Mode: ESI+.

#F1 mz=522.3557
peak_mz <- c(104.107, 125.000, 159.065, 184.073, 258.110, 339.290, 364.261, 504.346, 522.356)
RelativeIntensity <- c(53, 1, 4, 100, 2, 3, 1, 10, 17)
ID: lysophosphatidylcholine; LPC 18:1; C26H52NO7P; [M+H]+. tR 19.6 min.
Peaks: 104.107 = C5H14NO+; 184.073 = C5H15NO4P+; 504.346 = C26H51NO6P+ (H2O lost); 522.356 = precursor

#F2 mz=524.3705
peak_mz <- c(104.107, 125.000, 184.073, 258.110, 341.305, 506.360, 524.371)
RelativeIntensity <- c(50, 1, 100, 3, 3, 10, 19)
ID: [M+H]+ of LPC 18:0, C26H54NO7P (rule-based lipid annotation). tR 24.8 min.
Peaks: 104.107 = C5H14NO+; 184.073 = C5H15NO4P+; 506.360 = C26H53NO6P+ (H2O lost); 524.371 = precursor

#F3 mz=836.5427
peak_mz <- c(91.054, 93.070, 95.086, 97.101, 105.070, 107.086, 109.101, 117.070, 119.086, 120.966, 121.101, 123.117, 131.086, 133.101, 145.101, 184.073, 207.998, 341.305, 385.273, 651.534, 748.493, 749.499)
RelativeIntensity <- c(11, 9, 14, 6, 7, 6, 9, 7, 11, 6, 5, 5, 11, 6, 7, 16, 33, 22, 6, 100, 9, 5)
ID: Level 3: PS 40:6 | C46H78NO10P | [M+H]+. tR 24.5 min.
Peaks: 91.054 = C7H7+; 93.070 = C7H9+; 95.086 = C7H11+; 97.101 = C7H13+; 105.070 = C8H9+; 107.086 = C8H11+; 109.101 = C8H13+; 117.070 = C9H9+; 119.086 = C9H11+; 121.101 = C9H13+; 123.117 = C9H15+; 131.086 = C10H11+; 133.101 = C10H13+; 145.101 = C11H13+; 341.305 = C21H41O3+; 748.493 = C42H71NO8P+ (C4H8O2 lost)

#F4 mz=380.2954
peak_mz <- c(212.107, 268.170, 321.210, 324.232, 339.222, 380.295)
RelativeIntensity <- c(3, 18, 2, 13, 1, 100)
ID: Ion C26H38NO+, likely [M+H]+ of C26H37NO; structure open. tR 25.3 min.
Peaks: 212.107 = C14H14NO+ (C12H24 lost); 268.170 = C18H22NO+ (C8H16 lost); 324.232 = C22H30NO+ (C4H8 lost); 380.295 = precursor
Possible structures for C26H37NO [M+H]+ (probability): 2-phenyl-N-(2,4,6-tritert-butylphenyl)acetamide, CC(C)(C)c1cc(C(C)(C)C)c(NC(=O)Cc2ccccc2)c(C(C)(C)C)c1 0.22; Cc1ccc(C(=O)Nc2c(C(C)(C)C)cc(C(C)(C)C)cc2C(C)(C)C)cc1 (in silico) 0.04; not listed 0.74

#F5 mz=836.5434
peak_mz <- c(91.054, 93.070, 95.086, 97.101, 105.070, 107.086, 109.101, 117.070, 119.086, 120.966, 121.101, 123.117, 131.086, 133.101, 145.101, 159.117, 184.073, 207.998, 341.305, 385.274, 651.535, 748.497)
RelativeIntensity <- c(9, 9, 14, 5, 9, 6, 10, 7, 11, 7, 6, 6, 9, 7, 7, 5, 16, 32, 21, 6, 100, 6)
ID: Level 3: PS 40:6 | C46H78NO10P | [M+H]+. tR 23.5 min.
Peaks: 91.054 = C7H7+; 93.070 = C7H9+; 95.086 = C7H11+; 97.101 = C7H13+; 105.070 = C8H9+; 107.086 = C8H11+; 109.101 = C8H13+; 117.070 = C9H9+; 119.086 = C9H11+; 121.101 = C9H13+; 123.117 = C9H15+; 131.086 = C10H11+; 133.101 = C10H13+; 145.101 = C11H13+; 159.117 = C12H15+; 341.305 = C21H41O3+; 385.274 = C25H37O3+

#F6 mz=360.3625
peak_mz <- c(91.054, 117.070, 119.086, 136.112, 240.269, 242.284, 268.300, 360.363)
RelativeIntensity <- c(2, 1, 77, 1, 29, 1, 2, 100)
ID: Ion formula C25H46N+; adduct and structure open. Likely class: Benzene and substituted derivatives. tR 20.1 min.
Peaks: 119.086 = C9H11+; 240.269 = C16H34N+ (C9H12 lost); 360.363 = precursor

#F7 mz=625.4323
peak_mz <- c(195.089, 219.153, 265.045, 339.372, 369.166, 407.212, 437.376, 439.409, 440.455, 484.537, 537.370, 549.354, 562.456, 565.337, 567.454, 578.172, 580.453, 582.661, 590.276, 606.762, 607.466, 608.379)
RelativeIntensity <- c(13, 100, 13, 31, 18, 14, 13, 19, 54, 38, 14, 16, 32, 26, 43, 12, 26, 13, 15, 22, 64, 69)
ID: No annotation. tR 24.1 min.

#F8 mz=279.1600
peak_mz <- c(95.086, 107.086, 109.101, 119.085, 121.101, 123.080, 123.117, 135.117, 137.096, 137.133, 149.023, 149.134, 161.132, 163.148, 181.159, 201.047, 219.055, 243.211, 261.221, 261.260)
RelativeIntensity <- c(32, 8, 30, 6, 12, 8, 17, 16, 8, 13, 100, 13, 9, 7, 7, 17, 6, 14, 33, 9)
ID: Ion C16H23O4+, likely [M+H]+ of C16H22O4; structure open. tR 24.9 min.
Peaks: 95.086 = C7H11+ (C9H12O4 lost); 107.086 = C8H11+ (C8H12O4 lost); 109.101 = C8H13+ (C8H10O4 lost); 119.085 = C9H11+ (C7H12O4 lost); 121.101 = C9H13+ (C7H10O4 lost); 123.080 = C8H11O+ (C8H12O3 lost); 123.117 = C9H15+ (C7H8O4 lost); 135.117 = C10H15+ (C6H8O4 lost); 137.096 = C9H13O+ (C7H10O3 lost); 137.133 = C10H17+ (C6H6O4 lost); 149.023 = C8H5O3+ (C8H18O lost); 161.132 = C12H17+ (C4H6O4 lost); 163.148 = C12H19+ (C4H4O4 lost); 181.159 = C12H21O+ (C4H2O3 lost)
Possible structures for C16H22O4 [M+H]+ (probability): Dibutyl phthalate, CCCCOC(=O)c1ccccc1C(=O)OCCCC 0.30; Diisobutyl phthalate, CC(C)COC(=O)c1ccccc1C(=O)OCC(C)C 0.05; not listed 0.65

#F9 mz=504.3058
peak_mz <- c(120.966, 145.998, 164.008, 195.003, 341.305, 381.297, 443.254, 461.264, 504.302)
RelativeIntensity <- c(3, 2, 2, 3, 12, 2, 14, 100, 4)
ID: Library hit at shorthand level: LPE 18:0 | C23H48NO7P | [M+Na]+. tR 23.3 min.
Peaks: 145.998 = C2H6NNaO3P+; 164.008 = C2H8NNaO4P+; 195.003 = C3H9NaO6P+; 341.305 = C21H41O3+ (C2H7NNaO4P lost); 381.297 = C21H42NaO4+ (C2H6NO3P lost); 443.254 = C21H41NaO6P+ (C2H7NO lost); 461.264 = C21H43NaO7P+ (C2H5N lost); 504.302 = precursor

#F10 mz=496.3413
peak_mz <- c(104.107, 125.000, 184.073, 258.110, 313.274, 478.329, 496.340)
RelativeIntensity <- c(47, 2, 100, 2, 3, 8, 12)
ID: Lipid: LPC 16:0 (C24H50NO7P, [M+H]+). tR 20.7 min.
Peaks: 104.107 = C5H14NO+; 184.073 = C5H15NO4P+; 478.329 = C24H49NO6P+ (H2O lost); 496.340 = precursor

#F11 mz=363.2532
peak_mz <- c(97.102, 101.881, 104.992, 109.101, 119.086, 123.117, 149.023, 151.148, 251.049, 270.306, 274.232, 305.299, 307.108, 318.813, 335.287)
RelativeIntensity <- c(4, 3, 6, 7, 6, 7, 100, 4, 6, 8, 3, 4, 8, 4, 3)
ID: Ion C22H35O4+, likely [M+H]+ of C22H34O4; structure open. tR 24.6 min.
Peaks: 109.101 = C8H13+; 119.086 = C9H11+; 123.117 = C9H15+; 149.023 = C8H5O3+
Possible structures for C22H34O4 [M+H]+ (probability): Diheptyl phthalate, CCCCCCCOC(=O)c1ccccc1C(=O)OCCCCCCC 0.09; 2-tetradecoxycarbonylbenzoic acid, CCCCCCCCCCCCCCOC(=O)c1ccccc1C(=O)O 0.05; Diisoheptyl phthalate, CC(C)CCCCOC(=O)c1ccccc1C(=O)OCCCCC(C)C 0.04; not listed 0.82

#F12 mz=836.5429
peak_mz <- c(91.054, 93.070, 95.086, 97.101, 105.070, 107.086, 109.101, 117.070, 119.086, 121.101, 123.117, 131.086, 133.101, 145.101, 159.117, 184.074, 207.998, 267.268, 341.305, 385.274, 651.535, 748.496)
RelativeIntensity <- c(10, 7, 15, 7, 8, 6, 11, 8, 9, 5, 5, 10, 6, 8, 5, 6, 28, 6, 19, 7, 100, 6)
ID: Fragments are those of a phosphatidylserine. Mass fits PS 40:6, C46H78NO10P, as [M+H]+. tR 20.2 min.
Peaks: 91.054 = C7H7+; 93.070 = C7H9+; 95.086 = C7H11+; 97.101 = C7H13+; 105.070 = C8H9+; 107.086 = C8H11+; 109.101 = C8H13+; 117.070 = C9H9+; 119.086 = C9H11+; 121.101 = C9H13+; 123.117 = C9H15+; 131.086 = C10H11+; 133.101 = C10H13+; 145.101 = C11H13+; 159.117 = C12H15+; 267.268 = C18H35O+; 341.305 = C21H41O3+; 385.274 = C25H37O3+

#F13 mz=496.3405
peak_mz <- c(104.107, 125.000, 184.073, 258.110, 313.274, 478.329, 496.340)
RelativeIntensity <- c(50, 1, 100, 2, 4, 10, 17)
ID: [M+H]+ of LPC 16:0, C24H50NO7P (rule-based lipid annotation). tR 19.6 min.
Peaks: 104.107 = C5H14NO+; 184.073 = C5H15NO4P+; 478.329 = C24H49NO6P+ (H2O lost); 496.340 = precursor

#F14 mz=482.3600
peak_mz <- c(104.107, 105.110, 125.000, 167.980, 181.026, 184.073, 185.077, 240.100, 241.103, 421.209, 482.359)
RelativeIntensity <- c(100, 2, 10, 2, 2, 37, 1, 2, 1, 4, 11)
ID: [M+H]+ of LPC O-16:0, C24H52NO6P; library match, given at the level the spectrum supports. Could also be PC O-16:0. tR 20.2 min.
Peaks: 104.107 = C5H14NO+; 125.000 = C2H6O4P+; 181.026 = C5H10O5P+; 184.073 = C5H15NO4P+; 240.100 = C8H19NO5P+; 482.359 = precursor

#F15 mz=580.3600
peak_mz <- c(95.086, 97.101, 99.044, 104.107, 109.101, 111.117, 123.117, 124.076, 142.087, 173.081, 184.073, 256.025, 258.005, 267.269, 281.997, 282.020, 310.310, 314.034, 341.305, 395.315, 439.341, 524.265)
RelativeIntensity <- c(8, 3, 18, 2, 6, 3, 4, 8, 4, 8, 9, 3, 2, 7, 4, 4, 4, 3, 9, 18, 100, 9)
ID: Ion formula C28H55NO9P+; adduct and structure open. Likely class: Glycerophospholipids. tR 23.0 min.
Peaks: 95.086 = C7H11+; 99.044 = C5H7O2+; 109.101 = C8H13+; 123.117 = C9H15+; 124.076 = C7H10NO+; 173.081 = C8H13O4+; 184.073 = C5H15NO4P+; 267.269 = C18H35O+; 341.305 = C21H41O3+; 395.315 = C24H43O4+ (C4H12NO5P lost); 439.341 = C26H47O5+ (C2H8NO4P lost)

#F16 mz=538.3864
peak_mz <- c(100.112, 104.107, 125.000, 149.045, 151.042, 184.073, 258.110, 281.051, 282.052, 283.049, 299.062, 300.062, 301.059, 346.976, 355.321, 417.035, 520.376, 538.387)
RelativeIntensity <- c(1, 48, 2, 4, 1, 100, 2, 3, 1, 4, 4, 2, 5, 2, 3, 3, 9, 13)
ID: [M+H]+ of LPC 19:0, C27H56NO7P (rule-based lipid annotation). tR 25.3 min.
Peaks: 104.107 = C5H14NO+; 184.073 = C5H15NO4P+; 520.376 = C27H55NO6P+ (H2O lost); 538.387 = precursor

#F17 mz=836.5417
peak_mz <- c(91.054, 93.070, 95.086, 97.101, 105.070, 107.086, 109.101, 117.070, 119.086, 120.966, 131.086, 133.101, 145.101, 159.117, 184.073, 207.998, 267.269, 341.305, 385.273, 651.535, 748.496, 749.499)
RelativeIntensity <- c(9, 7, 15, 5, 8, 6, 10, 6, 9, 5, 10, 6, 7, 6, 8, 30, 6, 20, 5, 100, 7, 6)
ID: Fragments are those of a phosphatidylserine. Mass fits PS 40:6, C46H78NO10P, as [M+H]+. tR 22.4 min.
Peaks: 91.054 = C7H7+; 93.070 = C7H9+; 95.086 = C7H11+; 97.101 = C7H13+; 105.070 = C8H9+; 107.086 = C8H11+; 109.101 = C8H13+; 117.070 = C9H9+; 119.086 = C9H11+; 131.086 = C10H11+; 133.101 = C10H13+; 145.101 = C11H13+; 159.117 = C12H15+; 267.269 = C18H35O+; 341.305 = C21H41O3+

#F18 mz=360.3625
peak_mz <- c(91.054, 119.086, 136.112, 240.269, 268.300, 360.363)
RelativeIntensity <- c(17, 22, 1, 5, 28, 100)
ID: Ion formula C25H46N+; adduct and structure open. tR 24.6 min.
Peaks: 91.054 = C7H7+; 119.086 = C9H11+; 240.269 = C16H34N+ (C9H12 lost); 268.300 = C18H38N+ (C7H8 lost); 360.363 = precursor

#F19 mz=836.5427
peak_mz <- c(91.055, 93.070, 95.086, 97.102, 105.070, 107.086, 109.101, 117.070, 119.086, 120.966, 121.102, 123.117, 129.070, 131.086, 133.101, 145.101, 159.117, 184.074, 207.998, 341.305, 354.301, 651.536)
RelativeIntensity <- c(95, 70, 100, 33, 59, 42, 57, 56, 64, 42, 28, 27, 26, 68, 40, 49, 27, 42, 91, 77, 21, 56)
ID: Level 3: PS 40:6 | C46H78NO10P | [M+H]+. tR 21.3 min.
Peaks: 91.055 = C7H7+; 93.070 = C7H9+; 95.086 = C7H11+; 97.102 = C7H13+; 105.070 = C8H9+; 107.086 = C8H11+; 109.101 = C8H13+; 117.070 = C9H9+; 119.086 = C9H11+; 121.102 = C9H13+; 123.117 = C9H15+; 129.070 = C10H9+; 131.086 = C10H11+; 133.101 = C10H13+; 145.101 = C11H13+; 159.117 = C12H15+; 341.305 = C21H41O3+; 354.301 = C21H40NO3+

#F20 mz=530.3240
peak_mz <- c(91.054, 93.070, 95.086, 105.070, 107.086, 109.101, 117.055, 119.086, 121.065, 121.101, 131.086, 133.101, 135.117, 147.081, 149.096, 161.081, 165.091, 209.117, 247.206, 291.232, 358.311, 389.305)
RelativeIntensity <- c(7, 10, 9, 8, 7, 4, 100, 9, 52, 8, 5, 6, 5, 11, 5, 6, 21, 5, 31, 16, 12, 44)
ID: Fragments are those of a lysophosphatidylethanolamine. Mass fits LPE 22:4, C27H48NO7P, as [M+H]+. tR 19.4 min.
Peaks: 91.054 = C7H7+; 93.070 = C7H9+; 95.086 = C7H11+; 105.070 = C8H9+; 107.086 = C8H11+; 109.101 = C8H13+; 117.055 = C5H9O3+; 119.086 = C9H11+; 121.065 = C8H9O+; 121.101 = C9H13+; 131.086 = C10H11+; 133.101 = C10H13+; 135.117 = C10H15+; 147.081 = C10H11O+; 149.096 = C10H13O+; 161.081 = C7H13O4+; 165.091 = C10H13O2+; 209.117 = C12H17O3+; 247.206 = C17H27O+; 291.232 = C19H31O2+; 358.311 = C24H40NO+ (C3H9O6P lost); 389.305 = C25H41O3+ (C2H8NO4P lost)

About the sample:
Source: Mus musculus
Instrument: LTQ Orbitrap Velos
Study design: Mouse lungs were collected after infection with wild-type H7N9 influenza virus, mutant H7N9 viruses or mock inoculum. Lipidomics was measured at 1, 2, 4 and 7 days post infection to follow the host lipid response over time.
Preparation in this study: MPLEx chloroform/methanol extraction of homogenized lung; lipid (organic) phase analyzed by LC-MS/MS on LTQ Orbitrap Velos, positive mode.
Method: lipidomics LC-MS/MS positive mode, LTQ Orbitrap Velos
Time: 2 days
Material: lung
Study: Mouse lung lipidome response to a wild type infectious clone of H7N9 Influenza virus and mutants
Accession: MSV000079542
